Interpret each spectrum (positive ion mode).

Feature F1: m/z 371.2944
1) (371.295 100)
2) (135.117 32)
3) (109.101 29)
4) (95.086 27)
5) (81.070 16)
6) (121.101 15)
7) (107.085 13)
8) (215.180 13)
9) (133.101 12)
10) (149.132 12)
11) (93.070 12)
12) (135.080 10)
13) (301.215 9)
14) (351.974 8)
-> Ion formula C25H39O2+; adduct and structure open. Class: Steroids and steroid derivatives. Retention time: 6.7 min.
Fragment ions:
  81.070 C6H9+
  93.070 C7H9+
  95.086 C7H11+
  107.085 C8H11+
  109.101 C8H13+
  121.101 C9H13+
  133.101 C10H13+
  135.080 C9H11O+
  135.117 C10H15+
  149.132 C11H17+
  215.180 C16H23+
  371.295 precursor
Possible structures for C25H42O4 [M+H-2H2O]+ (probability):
  CC(CC(C)C1CCC2C3C(O)CC4CC(O)CCC4(C)C3CCC12C)C(=O)O (8%)
  Homochenodeoxycholic acid, CC(CCCC(=O)O)C1CCC2C3C(O)CC4CC(O)CCC4(C)C3CCC12C (5%)
  not listed (87%)

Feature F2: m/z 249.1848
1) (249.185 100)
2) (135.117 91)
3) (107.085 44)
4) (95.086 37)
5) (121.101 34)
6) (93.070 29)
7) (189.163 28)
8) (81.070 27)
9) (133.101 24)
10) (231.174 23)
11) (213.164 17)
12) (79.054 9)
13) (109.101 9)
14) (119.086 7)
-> Ion formula C16H25O2+; adduct and structure open. Retention time: 6.7 min.
Fragment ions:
  79.054 C6H7+
  81.070 C6H9+
  93.070 C7H9+
  95.086 C7H11+
  107.085 C8H11+
  109.101 C8H13+
  119.086 C9H11+
  121.101 C9H13+
  133.101 C10H13+
  135.117 C10H15+
  189.163 C14H21+ loss of C2H4O2
  213.164 C16H21+ loss of 2 H2O
  231.174 C16H23O+ loss of H2O
  249.185 precursor

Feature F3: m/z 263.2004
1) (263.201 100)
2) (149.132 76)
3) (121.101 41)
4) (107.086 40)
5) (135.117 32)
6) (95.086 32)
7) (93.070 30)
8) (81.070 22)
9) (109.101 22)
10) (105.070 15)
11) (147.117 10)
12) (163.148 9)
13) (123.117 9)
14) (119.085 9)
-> Ion formula C17H27O2+; adduct and structure open. Retention time: 6.7 min.
Fragment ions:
  81.070 C6H9+
  93.070 C7H9+
  95.086 C7H11+
  105.070 C8H9+
  107.086 C8H11+
  109.101 C8H13+
  119.085 C9H11+
  121.101 C9H13+
  123.117 C9H15+
  135.117 C10H15+
  147.117 C11H15+
  149.132 C11H17+
  163.148 C12H19+
  263.201 precursor

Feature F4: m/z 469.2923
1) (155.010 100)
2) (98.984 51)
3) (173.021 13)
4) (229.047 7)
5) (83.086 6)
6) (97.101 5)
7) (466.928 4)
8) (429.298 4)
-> [M+H]+ of LPG O-16:1, C22H45O8P. Retention time: 6.7 min.
Fragment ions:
  83.086 C6H11+
  97.101 C7H13+
  98.984 H4O4P+
  155.010 C3H8O5P+
  173.021 C3H10O6P+
  229.047 C6H14O7P+

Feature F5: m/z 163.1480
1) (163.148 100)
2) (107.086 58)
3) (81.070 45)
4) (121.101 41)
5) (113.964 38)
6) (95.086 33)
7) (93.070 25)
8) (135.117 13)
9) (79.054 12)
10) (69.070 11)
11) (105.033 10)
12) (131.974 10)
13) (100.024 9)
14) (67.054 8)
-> Ion formula C12H19+; adduct and structure open. Retention time: 6.7 min.
Fragment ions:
  67.054 C5H7+ loss of C7H12
  69.070 C5H9+ loss of C7H10
  79.054 C6H7+ loss of C6H12
  81.070 C6H9+ loss of C6H10
  93.070 C7H9+ loss of C5H10
  95.086 C7H11+ loss of C5H8
  107.086 C8H11+ loss of C4H8
  121.101 C9H13+ loss of C3H6
  135.117 C10H15+ loss of C2H4
  163.148 precursor

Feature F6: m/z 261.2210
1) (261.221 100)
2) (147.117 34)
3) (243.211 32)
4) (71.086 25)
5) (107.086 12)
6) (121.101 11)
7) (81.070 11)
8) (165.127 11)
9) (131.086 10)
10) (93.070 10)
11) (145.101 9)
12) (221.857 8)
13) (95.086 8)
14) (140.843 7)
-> Ion formula C18H29O+; adduct and structure open. Retention time: 6.8 min.
Fragment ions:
  71.086 C5H11+
  81.070 C6H9+
  93.070 C7H9+
  95.086 C7H11+
  107.086 C8H11+
  121.101 C9H13+
  131.086 C10H11+
  145.101 C11H13+
  147.117 C11H15+
  165.127 C11H17O+ loss of C7H12
  243.211 C18H27+ loss of H2O
  261.221 precursor

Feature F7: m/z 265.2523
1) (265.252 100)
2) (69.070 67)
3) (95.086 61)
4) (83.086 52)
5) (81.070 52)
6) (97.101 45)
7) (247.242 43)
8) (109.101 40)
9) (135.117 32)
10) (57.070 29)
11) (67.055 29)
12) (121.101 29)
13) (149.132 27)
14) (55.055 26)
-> [M+H-H2O]+ of FA 18:1, C18H34O2; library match, given at the level the spectrum supports. Compound class: fatty acid. Retention time: 6.8 min.
Fragment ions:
  55.055 C4H7+
  57.070 C4H9+
  67.055 C5H7+
  69.070 C5H9+
  81.070 C6H9+
  83.086 C6H11+
  95.086 C7H11+
  97.101 C7H13+
  109.101 C8H13+
  121.101 C9H13+
  135.117 C10H15+
  149.132 C11H17+
  247.242 C18H31+ loss of H2O
  265.252 precursor

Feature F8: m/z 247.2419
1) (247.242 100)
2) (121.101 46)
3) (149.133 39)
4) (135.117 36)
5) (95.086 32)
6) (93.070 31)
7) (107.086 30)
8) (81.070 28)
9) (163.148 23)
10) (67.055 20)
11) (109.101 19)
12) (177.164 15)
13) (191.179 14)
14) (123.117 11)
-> Ion formula C18H31+; adduct and structure open. Retention time: 6.8 min.
Fragment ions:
  67.055 C5H7+
  81.070 C6H9+
  93.070 C7H9+
  95.086 C7H11+
  107.086 C8H11+
  109.101 C8H13+
  121.101 C9H13+
  123.117 C9H15+
  135.117 C10H15+
  149.133 C11H17+ loss of C7H14
  163.148 C12H19+ loss of C6H12
  177.164 C13H21+ loss of C5H10
  191.179 C14H23+ loss of C4H8
  247.242 precursor

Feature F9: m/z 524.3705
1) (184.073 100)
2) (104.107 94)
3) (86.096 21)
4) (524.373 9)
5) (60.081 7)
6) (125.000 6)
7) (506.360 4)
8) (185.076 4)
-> LPC 18:0, C26H54NO7P, [M+H]+; lysophosphatidylcholine by its class-specific fragments. Branching and the place of the chain on the backbone are not determined. Retention time: 6.9 min.
Fragment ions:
  60.081 C3H10N+
  86.096 C5H12N+
  104.107 C5H14NO+
  125.000 C2H6O4P+
  184.073 C5H15NO4P+
  506.360 C26H53NO6P+ loss of H2O
  524.373 precursor

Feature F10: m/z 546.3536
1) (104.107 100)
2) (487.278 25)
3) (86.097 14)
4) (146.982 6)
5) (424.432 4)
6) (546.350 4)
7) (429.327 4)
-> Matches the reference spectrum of LPC 18:0: C26H54NO7P, ion [M+Na]+. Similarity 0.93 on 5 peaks. Retention time: 6.9 min.
Fragment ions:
  86.097 C5H12N+
  104.107 C5H14NO+
  146.982 C2H5NaO4P+
  487.278 C23H45NaO7P+ loss of C3H9N
  546.350 precursor

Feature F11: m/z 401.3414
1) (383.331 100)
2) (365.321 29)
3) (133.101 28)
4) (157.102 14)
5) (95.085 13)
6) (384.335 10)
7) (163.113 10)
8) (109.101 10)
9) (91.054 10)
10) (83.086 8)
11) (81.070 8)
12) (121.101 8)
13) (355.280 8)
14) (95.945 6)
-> Ion formula C27H45O2+; adduct and structure open. Retention time: 6.9 min.
Fragment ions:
  81.070 C6H9+
  83.086 C6H11+
  91.054 C7H7+
  95.085 C7H11+
  109.101 C8H13+
  121.101 C9H13+
  133.101 C10H13+
  157.102 C12H13+
  163.113 C11H15O+
  365.321 C27H41+ loss of 2 H2O
  383.331 C27H43O+ loss of H2O

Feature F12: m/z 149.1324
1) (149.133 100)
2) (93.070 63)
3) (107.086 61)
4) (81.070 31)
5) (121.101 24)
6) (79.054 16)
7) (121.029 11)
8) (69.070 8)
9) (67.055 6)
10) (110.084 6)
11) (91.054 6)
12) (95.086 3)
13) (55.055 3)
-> Ion formula C11H17+; adduct and structure open. Retention time: 7.0 min.
Fragment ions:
  55.055 C4H7+ loss of C7H10
  67.055 C5H7+ loss of C6H10
  69.070 C5H9+ loss of C6H8
  79.054 C6H7+ loss of C5H10
  81.070 C6H9+ loss of C5H8
  91.054 C7H7+ loss of C4H10
  93.070 C7H9+ loss of C4H8
  95.086 C7H11+ loss of C4H6
  107.086 C8H11+ loss of C3H6
  121.101 C9H13+ loss of C2H4
  149.133 precursor

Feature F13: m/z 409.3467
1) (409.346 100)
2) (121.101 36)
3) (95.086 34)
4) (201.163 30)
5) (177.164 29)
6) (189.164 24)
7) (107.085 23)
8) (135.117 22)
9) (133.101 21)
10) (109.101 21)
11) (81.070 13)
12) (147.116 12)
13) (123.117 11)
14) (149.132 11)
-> Ion formula C29H45O+; adduct and structure open. Retention time: 7.0 min.
Fragment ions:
  81.070 C6H9+
  95.086 C7H11+
  107.085 C8H11+
  109.101 C8H13+
  121.101 C9H13+
  123.117 C9H15+
  133.101 C10H13+
  135.117 C10H15+
  147.116 C11H15+
  149.132 C11H17+
  177.164 C13H21+
  189.164 C14H21+
  201.163 C15H21+
  409.346 precursor

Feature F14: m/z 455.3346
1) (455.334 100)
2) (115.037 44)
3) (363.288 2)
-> Ion formula C24H48NaO6+; adduct and structure open. Class: Fatty Acyls. Retention time: 7.0 min.
Fragment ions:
  115.037 C3H8NaO3+
  455.334 precursor

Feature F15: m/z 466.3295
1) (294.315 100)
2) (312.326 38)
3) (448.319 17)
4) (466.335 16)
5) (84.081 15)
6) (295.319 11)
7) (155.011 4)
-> C23H49NO6P+; most likely C23H48NO6P as [M+H]+. No structure assigned. Class: Glycerophospholipids. Retention time: 7.0 min.
Fragment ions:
  84.081 C5H10N+
  155.011 C3H8O5P+
  294.315 C20H40N+
  312.326 C20H42NO+
  448.319 C23H47NO5P+ loss of H2O
  466.335 precursor
Possible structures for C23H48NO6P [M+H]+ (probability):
  CCCCCCCCC=CCCCCCCCCNCCOP(=O)(O)OCC(O)CO (in silico) (9%)
  not listed (91%)

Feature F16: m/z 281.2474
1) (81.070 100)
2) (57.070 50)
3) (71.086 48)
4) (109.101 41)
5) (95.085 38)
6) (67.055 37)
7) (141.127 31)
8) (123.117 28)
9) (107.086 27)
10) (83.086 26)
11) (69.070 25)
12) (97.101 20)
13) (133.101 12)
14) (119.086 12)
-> Ion formula C18H33O2+; adduct and structure open. Class: Fatty Acyls. Retention time: 7.1 min.
Fragment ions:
  57.070 C4H9+
  67.055 C5H7+
  69.070 C5H9+
  71.086 C5H11+
  81.070 C6H9+
  83.086 C6H11+
  95.085 C7H11+
  97.101 C7H13+
  107.086 C8H11+
  109.101 C8H13+
  119.086 C9H11+
  123.117 C9H15+
  133.101 C10H13+
  141.127 C9H17O+

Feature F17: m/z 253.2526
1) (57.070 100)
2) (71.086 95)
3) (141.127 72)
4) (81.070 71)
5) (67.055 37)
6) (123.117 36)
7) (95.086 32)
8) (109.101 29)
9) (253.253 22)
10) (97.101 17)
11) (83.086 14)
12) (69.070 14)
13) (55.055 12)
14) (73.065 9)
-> Ion formula C17H33O+; adduct and structure open. Class: Fatty Acyls. Retention time: 7.2 min.
Fragment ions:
  55.055 C4H7+
  57.070 C4H9+
  67.055 C5H7+
  69.070 C5H9+
  71.086 C5H11+
  73.065 C4H9O+
  81.070 C6H9+
  83.086 C6H11+
  95.086 C7H11+
  97.101 C7H13+
  109.101 C8H13+
  123.117 C9H15+
  141.127 C9H17O+
  253.253 precursor

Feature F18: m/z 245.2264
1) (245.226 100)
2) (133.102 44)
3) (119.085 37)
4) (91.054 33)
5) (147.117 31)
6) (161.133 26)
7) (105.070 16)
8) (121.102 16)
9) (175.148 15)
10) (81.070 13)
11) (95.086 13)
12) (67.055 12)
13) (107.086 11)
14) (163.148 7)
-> Ion formula C18H29+; adduct and structure open. Retention time: 7.2 min.
Fragment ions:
  67.055 C5H7+
  81.070 C6H9+
  91.054 C7H7+
  95.086 C7H11+
  105.070 C8H9+
  107.086 C8H11+
  119.085 C9H11+
  121.102 C9H13+
  133.102 C10H13+
  147.117 C11H15+ loss of C7H14
  161.133 C12H17+ loss of C6H12
  163.148 C12H19+ loss of C6H10
  175.148 C13H19+ loss of C5H10
  245.226 precursor

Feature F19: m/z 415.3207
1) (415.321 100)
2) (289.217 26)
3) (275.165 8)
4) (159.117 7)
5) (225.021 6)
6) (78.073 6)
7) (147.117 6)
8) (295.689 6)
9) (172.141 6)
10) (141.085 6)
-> Ion formula C27H43O3+; adduct and structure open. Retention time: 7.2 min.
Fragment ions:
  147.117 C11H15+
  159.117 C12H15+
  275.165 C17H23O3+
  289.217 C19H29O2+
  415.321 precursor
Possible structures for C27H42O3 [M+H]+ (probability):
  C=CCOC(=O)CCC(C)C1CCC2C3CC=C4CC(O)CCC4(C)C3CCC12C (11%)
  diosgenin, CC1CCC2(OC1)OC1CC3C4CC=C5CC(O)CCC5(C)C4CCC3(C)C1C2C (7%)
  COC(=O)CCCC=C(C)C1CCC2C3CC=C4CC(O)CCC4(C)C3CCC12C (6%)
  CCCCCC(=O)OC1CCC2(C)C(=CCC3C2CCC2(C)C(C(C)=O)CCC32)C1 (6%)
  not listed (70%)

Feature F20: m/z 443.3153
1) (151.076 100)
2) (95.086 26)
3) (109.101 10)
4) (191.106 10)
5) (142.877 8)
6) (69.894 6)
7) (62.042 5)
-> Ion formula C28H43O4+; adduct and structure open. Retention time: 7.6 min.
Fragment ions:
  95.086 C7H11+
  109.101 C8H13+
  151.076 C9H11O2+
  191.106 C12H15O2+
Possible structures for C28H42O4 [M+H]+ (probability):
  CC(=CCCC1(C)CCc2c(C)c(O)cc(C)c2O1)CCC=C(C)CCCC(C)C(=O)O (14%)
  COc1cc(C)c2c(c1)CCC(C)(CCC=C(C)CCC=C(C)CCCC(C)C(=O)O)O2 (13%)
  CC(=CCCC1(C)CCc2cc(O)c(C)c(C)c2O1)CCC=C(C)CCCC(C)C(=O)O (in silico) (6%)
  not listed (67%)

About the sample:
Organism or sample type: Rattus
Instrument: Q Exactive
Preparation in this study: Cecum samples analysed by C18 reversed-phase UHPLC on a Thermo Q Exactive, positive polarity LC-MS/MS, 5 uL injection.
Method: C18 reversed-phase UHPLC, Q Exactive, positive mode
Material: cecum
Data set: SEED - Rat Cecum
